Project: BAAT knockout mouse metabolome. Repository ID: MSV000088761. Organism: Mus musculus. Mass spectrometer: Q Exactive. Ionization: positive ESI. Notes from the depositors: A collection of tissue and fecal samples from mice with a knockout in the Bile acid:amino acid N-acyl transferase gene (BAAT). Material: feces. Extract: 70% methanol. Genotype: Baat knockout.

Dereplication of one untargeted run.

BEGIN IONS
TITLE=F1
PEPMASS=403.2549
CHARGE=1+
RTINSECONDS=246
86.0963 100 C5H12N+
72.0807 57 C4H10N+
74.0599 39 C3H8NO+
143.1179 33 C7H15N2O+
233.1493 28 C10H21N2O4+
187.1438 26 C9H19N2O2+
272.0921 24
244.0963 20
272.1593 17 C12H22N3O4+
215.1394 13 C10H19N2O3+
188.0707 13 C11H10NO2+
171.1486 12 C9H19N2O+
171.1124 11 C8H15N2O2+
56.0496 9 C3H6N+
70.0651 8 C4H8N+
205.0966 8 C11H13N2O2+
75.0553 8 C2H7N2O+
173.1281 8 C8H17N2O2+
132.1017 7 C6H14NO2+
199.1442 6 C10H19N2O2+
69.0698 6 C5H9+
157.1330 6 C8H17N2O+
END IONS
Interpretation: Ion C18H35N4O6+, likely [M+H]+ of C18H34N4O6; structure open.

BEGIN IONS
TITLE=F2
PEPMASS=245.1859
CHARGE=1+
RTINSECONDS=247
72.0807 100 C4H10N+
86.0963 63 C5H12N+
146.1174 41 C7H16NO2+
55.0544 11 C4H7+
245.1856 9 C12H25N2O3+ precursor
END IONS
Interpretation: Ion C12H25N2O3+, likely [M+H]+ of C12H24N2O3; structure open. Likely class: Carboxylic acids and derivatives.

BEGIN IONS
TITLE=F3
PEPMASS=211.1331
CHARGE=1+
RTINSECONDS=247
133.1011 100 C10H13+
151.1115 62 C10H15O+
193.1226 42 C12H17O2+
211.1326 33 C12H19O3+ precursor
81.0697 33 C6H9+
147.1165 29 C11H15+
105.0697 29 C8H9+
93.0697 27 C7H9+
67.0543 24 C5H7+
81.0333 24
69.0699 23 C5H9+
109.0646 23 C7H9O+
119.0855 22 C9H11+
83.0490 21 C5H7O+
55.0544 18 C4H7+
79.0541 18 C6H7+
155.0701 16 C8H11O3+
107.0853 16 C8H11+
175.1109 15 C12H15O+
95.0489 15 C6H7O+
71.0490 13 C4H7O+
95.0854 12 C7H11+
END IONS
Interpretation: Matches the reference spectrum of Jasmonic acid. Formula C12H18O3, ion [M+H]+, structure CCC=CCC1C(=O)CCC1CC(=O)O. (Lipids and lipid-like molecules > Fatty Acyls)
